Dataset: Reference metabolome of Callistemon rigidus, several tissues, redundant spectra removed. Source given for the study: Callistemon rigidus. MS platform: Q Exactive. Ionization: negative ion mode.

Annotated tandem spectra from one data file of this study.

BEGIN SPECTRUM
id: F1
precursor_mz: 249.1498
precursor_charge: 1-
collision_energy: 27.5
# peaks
mz:69.0347 int:2 <C4H5O->
mz:79.0553 int:1 <C6H7->
mz:95.0504 int:1
mz:107.0505 int:2 <C7H7O->
mz:109.0659 int:1 <C7H9O->
mz:111.0450 int:2 <C6H7O2->
mz:123.0456 int:1
mz:135.0815 int:2 <C9H11O->
mz:151.0404 int:2 <C8H7O3- (loss of C7H14)>
mz:166.0636 int:4 <C9H10O3-•>
mz:175.1127 int:2 <C12H15O- (loss of C3H6O2)>
mz:179.0715 int:29 <C10H11O3- (loss of C5H10)>
mz:180.0755 int:1
mz:181.0869 int:4 <C10H13O3- (loss of C5H8)>
mz:191.0714 int:5 <C11H11O3- (loss of C4H10)>
mz:203.0710 int:2
mz:205.1600 int:1 <C14H21O- (loss of CO2)>
mz:219.1023 int:8 <C13H15O3- (loss of C2H6)>
mz:221.0821 int:8
mz:231.1390 int:2 <C15H19O2- (loss of H2O)>
mz:234.1267 int:6 <C14H18O3-•>
mz:249.1497 int:100 <precursor>
END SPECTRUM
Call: Composition C15H21O3-; not identified further.

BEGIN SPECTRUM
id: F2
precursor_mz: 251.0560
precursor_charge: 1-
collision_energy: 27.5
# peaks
mz:81.0346 int:18 <C5H5O->
mz:83.0140 int:3
mz:87.0088 int:11 <C3H3O3->
mz:95.0503 int:9 <C6H7O->
mz:97.0295 int:6 <C5H5O2->
mz:99.0452 int:19 <C5H7O2->
mz:123.0453 int:7 <C7H7O2->
mz:125.0246 int:6 <C6H5O3->
mz:139.0402 int:5 <C7H7O3->
mz:163.0424 int:2
mz:167.0350 int:100 <C8H7O4- (loss of C4H4O2)>
mz:168.0383 int:2
mz:251.0569 int:5 <precursor>
END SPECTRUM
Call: Likely formula C12H12O6 ([M-H]-, ion C12H11O6-).
Ranked candidates for C12H12O6 [M-H]-: cyclohexane-1,2,3,4,5,6-hexacarbaldehyde, O=CC1C(C=O)C(C=O)C(C=O)C(C=O)C1C=O: 10%; Phloroglucinol triacetate, CC(=O)Oc1cc(OC(C)=O)cc(OC(C)=O)c1: 7%; (2-acetyl-3-acetyloxy-5-hydroxyphenyl) acetate, CC(=O)Oc1cc(O)cc(OC(C)=O)c1C(C)=O: 6%; (4-acetyl-3-acetyloxy-5-hydroxyphenyl) acetate, CC(=O)Oc1cc(O)c(C(C)=O)c(OC(C)=O)c1: 5%; 1,2,4-Triacetoxybenzene, CC(=O)Oc1ccc(OC(C)=O)c(OC(C)=O)c1: 3%; not listed: 69%

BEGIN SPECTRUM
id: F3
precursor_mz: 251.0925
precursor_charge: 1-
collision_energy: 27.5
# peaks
mz:71.0502 int:17 <C4H7O->
mz:97.0296 int:7 <C5H5O2->
mz:111.0453 int:4 <C6H7O2->
mz:139.0402 int:100 <C7H7O3->
mz:140.0434 int:2
mz:251.0927 int:7 <precursor>
END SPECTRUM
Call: Composition C13H15O5-; not identified further.

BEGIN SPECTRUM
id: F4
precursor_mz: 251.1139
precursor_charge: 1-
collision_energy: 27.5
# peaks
mz:55.0188 int:10 <C3H3O->
mz:57.0345 int:5 <C3H5O->
mz:59.0138 int:84 <C2H3O2->
mz:69.0584 int:15
mz:71.0139 int:100 <C3H3O2->
mz:72.9932 int:5 <C2HO3->
mz:73.0295 int:32 <C3H5O2->
mz:83.0140 int:15 <C4H3O2->
mz:85.0296 int:49 <C4H5O2->
mz:87.0087 int:5 <C3H3O3->
mz:89.0245 int:21 <C3H5O3->
mz:95.0140 int:9 <C5H3O2->
mz:99.0087 int:12 <C4H3O3->
mz:101.0245 int:85 <C4H5O3->
mz:113.0246 int:39 <C5H5O3->
mz:119.0354 int:5 <C4H7O4->
mz:143.0351 int:4
mz:159.0301 int:8
mz:161.0456 int:40 <C6H9O5- (loss of C4H10O2)>
mz:163.0247 int:3
mz:165.0047 int:3
mz:251.1136 int:19 <precursor>
END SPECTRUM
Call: Likely formula C10H20O7 ([M-H]-, ion C10H19O7-).

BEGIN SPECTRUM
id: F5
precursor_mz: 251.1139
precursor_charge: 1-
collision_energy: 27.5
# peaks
mz:55.0188 int:9 <C3H3O->
mz:57.0345 int:5 <C3H5O->
mz:58.0059 int:5
mz:59.0138 int:88 <C2H3O2->
mz:71.0139 int:100 <C3H3O2->
mz:72.9930 int:5 <C2HO3->
mz:73.0295 int:30 <C3H5O2->
mz:83.0139 int:16 <C4H3O2->
mz:85.0296 int:47 <C4H5O2->
mz:87.0089 int:6 <C3H3O3->
mz:89.0245 int:30 <C3H5O3->
mz:95.0140 int:10 <C5H3O2->
mz:97.0295 int:3
mz:99.0087 int:12 <C4H3O3->
mz:101.0245 int:92 <C4H5O3->
mz:113.0246 int:44 <C5H5O3->
mz:119.0348 int:9 <C4H7O4->
mz:143.0352 int:3
mz:159.0305 int:8
mz:161.0456 int:35 <C6H9O5- (loss of C4H10O2)>
mz:163.0436 int:4
mz:251.1134 int:21 <precursor>
END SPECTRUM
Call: Composition C10H19O7-; not identified further.

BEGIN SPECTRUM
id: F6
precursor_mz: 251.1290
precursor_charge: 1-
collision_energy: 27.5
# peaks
mz:55.0186 int:1
mz:79.0188 int:1
mz:87.0450 int:1
mz:99.0817 int:2 <C6H11O->
mz:101.0607 int:2 <C5H9O2->
mz:123.0817 int:10 <C8H11O->
mz:125.0610 int:5 <C7H9O2->
mz:137.0972 int:7 <C9H13O->
mz:149.0609 int:2 <C9H9O2->
mz:167.0714 int:9 <C9H11O3- (loss of C5H8O)>
mz:189.1287 int:2 <C13H17O- (loss of CH2O3)>
mz:193.0507 int:1 <C10H9O4- (loss of C4H10)>
mz:207.1390 int:42 <C13H19O2- (loss of CO2)>
mz:208.1423 int:1
mz:233.1187 int:2 <C14H17O3- (loss of H2O)>
mz:251.1285 int:100 <precursor>
END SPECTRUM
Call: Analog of phlorisovalerophenone (CC(C)CC(=O)c1c(O)cc(O)cc1O); mass difference +42.0470, +C3H6. 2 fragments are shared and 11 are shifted. Formula C14H20O4, [M-H]-. Treat the relationship as a lead only.

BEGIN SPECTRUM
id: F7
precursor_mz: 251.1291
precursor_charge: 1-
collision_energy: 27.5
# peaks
mz:79.0189 int:2
mz:87.0452 int:1
mz:99.0815 int:2 <C6H11O->
mz:101.0607 int:1 <C5H9O2->
mz:121.0656 int:1 <C8H9O->
mz:123.0817 int:12 <C8H11O->
mz:125.0611 int:3 <C7H9O2->
mz:137.0974 int:8 <C9H13O->
mz:149.0606 int:2 <C9H9O2->
mz:152.0478 int:1
mz:167.0715 int:9 <C9H11O3- (loss of C5H8O)>
mz:180.0435 int:1
mz:193.0502 int:2 <C10H9O4- (loss of C4H10)>
mz:207.1391 int:46 <C13H19O2- (loss of CO2)>
mz:208.1428 int:2
mz:233.1187 int:1 <C14H17O3- (loss of H2O)>
mz:251.1286 int:100 <precursor>
END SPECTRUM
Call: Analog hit: phlorisovalerophenone | CC(C)CC(=O)c1c(O)cc(O)cc1O | [M-H]- | delta +42.0470 | +C3H6. (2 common, 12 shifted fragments) Ion C14H19O4-, neutral C14H20O4. Treat the relationship as a lead only.

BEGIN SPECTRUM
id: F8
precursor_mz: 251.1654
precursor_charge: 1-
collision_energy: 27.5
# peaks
mz:111.0816 int:1
mz:135.0818 int:4 <C9H11O->
mz:179.0715 int:46 <C10H11O3- (loss of C5H12)>
mz:180.0759 int:1
mz:236.1421 int:3
mz:251.1653 int:100 <precursor>
END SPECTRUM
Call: Likely formula C15H24O3 ([M-H]-, ion C15H23O3-).

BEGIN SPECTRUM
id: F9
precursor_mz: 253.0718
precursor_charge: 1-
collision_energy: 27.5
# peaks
mz:93.0346 int:2 <C6H5O->
mz:121.0296 int:57 <C7H5O2->
mz:135.0452 int:5
mz:166.0636 int:100 <C9H10O3-•>
mz:167.0665 int:3
mz:181.0871 int:32
mz:194.0584 int:40 <C10H10O4-•>
mz:209.0819 int:21 <C11H13O4- (loss of CO2)>
mz:253.0713 int:8 <precursor>
END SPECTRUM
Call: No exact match. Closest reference: a known compound, COc1cc(CC(=O)O)ccc1OC(C)=O ([M-H]- 223.0612), shifted by +30.0106 (+CH2O). (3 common, 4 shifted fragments) That gives C12H14O6 ([M-H]-). The link is tentative.

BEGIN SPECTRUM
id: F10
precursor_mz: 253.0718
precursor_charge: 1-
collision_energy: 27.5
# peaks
mz:79.0190 int:6 <C5H3O->
mz:111.0453 int:18 <C6H7O2->
mz:135.0455 int:2
mz:139.1131 int:2
mz:147.0817 int:8 <C10H11O->
mz:165.0919 int:2
mz:191.0713 int:7 <C11H11O3- (loss of CH2O3)>
mz:195.0666 int:3
mz:220.0380 int:12 <C11H8O5-•>
mz:235.0612 int:100 <C12H11O5- (loss of H2O)>
mz:236.0645 int:4
mz:253.0718 int:49 <precursor>
END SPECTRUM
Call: Likely formula C12H14O6 ([M-H]-, ion C12H13O6-). Class: Organooxygen compounds.

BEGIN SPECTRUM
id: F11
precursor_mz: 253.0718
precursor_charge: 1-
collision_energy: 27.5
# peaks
mz:79.0190 int:6 <C5H3O->
mz:111.0453 int:20 <C6H7O2->
mz:135.0459 int:2
mz:147.0817 int:9 <C10H11O->
mz:165.0921 int:3
mz:191.0715 int:7 <C11H11O3- (loss of CH2O3)>
mz:220.0378 int:16 <C11H8O5-•>
mz:235.0612 int:100 <C12H11O5- (loss of H2O)>
mz:236.0649 int:4
mz:253.0718 int:51 <precursor>
END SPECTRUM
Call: Likely formula C12H14O6 ([M-H]-, ion C12H13O6-).

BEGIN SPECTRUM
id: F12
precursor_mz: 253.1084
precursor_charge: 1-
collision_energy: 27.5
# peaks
mz:59.0139 int:6 <C2H3O2->
mz:83.0503 int:7 <C5H7O->
mz:85.0296 int:6 <C4H5O2->
mz:99.0453 int:9 <C5H7O2->
mz:99.0817 int:4 <C6H11O->
mz:109.0296 int:8 <C6H5O2->
mz:109.0658 int:5 <C7H9O->
mz:111.0453 int:4 <C6H7O2->
mz:125.0610 int:16 <C7H9O2->
mz:127.0403 int:21 <C6H7O3->
mz:141.0560 int:6 <C7H9O3->
mz:151.0402 int:6 <C8H7O3->
mz:167.0350 int:9 <C8H7O4- (loss of C5H10O)>
mz:167.1080 int:7 <C10H15O2- (loss of C3H2O3)>
mz:193.0872 int:16 <C11H13O3- (loss of C2H4O2)>
mz:194.0950 int:10 <C11H14O3-•>
mz:195.0663 int:6 <C10H11O4- (loss of C3H6O)>
mz:197.0820 int:15 <C10H13O4- (loss of C3H4O)>
mz:209.1184 int:13 <C12H17O3- (loss of CO2)>
mz:211.0977 int:17 <C11H15O4- (loss of C2H2O)>
mz:235.0977 int:5 <C13H15O4- (loss of H2O)>
mz:253.1083 int:100 <precursor>
END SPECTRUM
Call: Composition C13H17O5-; not identified further.
